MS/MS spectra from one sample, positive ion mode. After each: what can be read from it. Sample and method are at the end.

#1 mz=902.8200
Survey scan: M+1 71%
81.070:5% [C6H9+]
83.086:4%
95.086:5% [C7H11+]
97.102:4%
109.101:4% [C8H13+]
111.117:2%
121.101:3%
135.117:3%
247.242:2%
265.252:9%
339.288:3%
575.502:3%
603.534:100% [C39H71O4+]
631.565:2%
-> Best ion formula, uncertain: C57H108NO6+. tR 19.6 min. Collision energy 25.

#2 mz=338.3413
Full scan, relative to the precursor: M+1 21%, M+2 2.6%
81.070:8% [C6H9+]
83.086:16% [C6H11+]
95.086:12% [C7H11+]
97.101:19% [C7H13+]
109.101:11% [C8H13+]
111.117:12% [C8H15+]
114.091:8% [C6H12NO+]
121.101:9% [C9H13+]
135.117:11% [C10H15+]
149.132:9% [C11H17+]
163.148:7% [C12H19+]
303.304:22% [C22H39+]
321.315:28% [C22H41O+]
338.341:100% [C22H44NO+ precursor]
-> C22H44NO+; most likely C22H43NO as [M+H]+. No structure assigned. Class: Fatty Acyls. tR 19.6 min. Collision energy 25.

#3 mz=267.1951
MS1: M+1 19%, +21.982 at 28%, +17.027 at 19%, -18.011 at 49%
80.948:38%
81.070:22% [C6H9+]
82.945:18%
83.086:11% [C6H11+]
90.977:36%
95.086:28% [C7H11+]
99.081:12% [C6H11O+]
109.101:18% [C8H13+]
113.097:15% [C7H13O+]
133.101:14% [C10H13+]
231.174:11% [C16H23O+]
239.201:12% [C15H27O2+]
249.185:55% [C16H25O2+]
267.196:100% [C16H27O3+ precursor]
-> Ion formula C16H27O3+; adduct and structure open. tR 19.6 min. Collision energy 25.

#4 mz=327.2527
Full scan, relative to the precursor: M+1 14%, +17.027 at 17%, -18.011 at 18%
80.948:26%
81.070:21% [C6H9+]
83.086:18% [C6H11+]
89.060:30%
95.086:29% [C7H11+]
97.101:21% [C7H13+]
109.101:25% [C8H13+]
123.117:16% [C9H15+]
129.055:15% [C6H9O3+]
133.086:22%
217.196:14% [C16H25+]
235.204:13%
271.226:25%
327.253:100% [C19H35O4+ precursor]
-> Ion formula C19H35O4+; adduct and structure open. tR 19.6 min. Collision energy 25.

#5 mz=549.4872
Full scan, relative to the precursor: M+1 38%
81.070:16% [C6H9+]
83.086:14% [C6H11+]
85.101:8% [C6H13+]
95.086:20% [C7H11+]
97.101:11% [C7H13+]
109.101:11% [C8H13+]
111.117:5% [C8H15+]
121.101:9% [C9H13+]
123.117:8% [C9H15+]
135.117:8% [C10H15+]
137.132:4% [C10H17+]
211.205:6% [C14H27O+]
239.237:5% [C16H31O+]
549.485:100% [C35H65O4+ precursor]
-> Ion formula C35H65O4+; adduct and structure open. Class: Glycerolipids. tR 19.6 min. Collision energy 25.

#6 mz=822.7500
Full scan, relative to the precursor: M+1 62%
81.070:8% [C6H9+]
83.086:7% [C6H11+]
85.101:6% [C6H13+]
95.086:15% [C7H11+]
97.101:6% [C7H13+]
109.101:11% [C8H13+]
184.073:18%
213.875:9%
313.273:7%
523.471:57% [C33H63O4+]
549.486:100% [C35H65O4+]
551.501:44%
563.497:6%
577.518:47% [C37H69O4+]
-> Level 3: TG 48:1 | C51H96O6 | [M+NH4]+. Only the total of carbons and double bonds is known. tR 19.6 min. Collision energy 25.

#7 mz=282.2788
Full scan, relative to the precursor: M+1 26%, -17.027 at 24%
80.948:12%
81.070:6% [C6H9+]
83.086:7% [C6H11+]
95.086:6% [C7H11+]
97.101:10% [C7H13+]
109.101:5% [C8H13+]
111.117:5% [C8H15+]
114.091:5% [C6H12NO+]
121.101:4% [C9H13+]
135.117:6% [C10H15+]
149.132:5% [C11H17+]
247.242:16% [C18H31+]
265.252:14%
282.278:100% [C18H36NO+ precursor]
-> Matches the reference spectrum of FA 18:1 amide: C18H35NO, ion [M+H]+. Class: fatty acid amide. tR 19.6 min. Collision energy 25.

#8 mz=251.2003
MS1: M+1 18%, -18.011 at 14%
81.070:11% [C6H9+]
93.070:7% [C7H9+]
95.086:11% [C7H11+]
107.086:9% [C8H11+]
109.101:8% [C8H13+]
119.085:7% [C9H11+]
121.101:12% [C9H13+]
133.101:10% [C10H13+]
135.080:9% [C9H11O+]
135.117:7% [C10H15+]
215.179:21% [C16H23+]
233.189:24% [C16H25O+]
241.987:7%
251.200:100% [C16H27O2+ precursor]
-> Ion formula C16H27O2+; adduct and structure open. tR 19.6 min. Collision energy 25.

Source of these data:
Organism: Homo sapiens
Acquired on: ABI Sciex 6600 TripleTOF
Study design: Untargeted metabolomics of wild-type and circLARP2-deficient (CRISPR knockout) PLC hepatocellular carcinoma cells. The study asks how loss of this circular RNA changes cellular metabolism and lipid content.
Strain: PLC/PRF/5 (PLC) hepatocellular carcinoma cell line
Material: Cultured cells
Genotype: wild type
This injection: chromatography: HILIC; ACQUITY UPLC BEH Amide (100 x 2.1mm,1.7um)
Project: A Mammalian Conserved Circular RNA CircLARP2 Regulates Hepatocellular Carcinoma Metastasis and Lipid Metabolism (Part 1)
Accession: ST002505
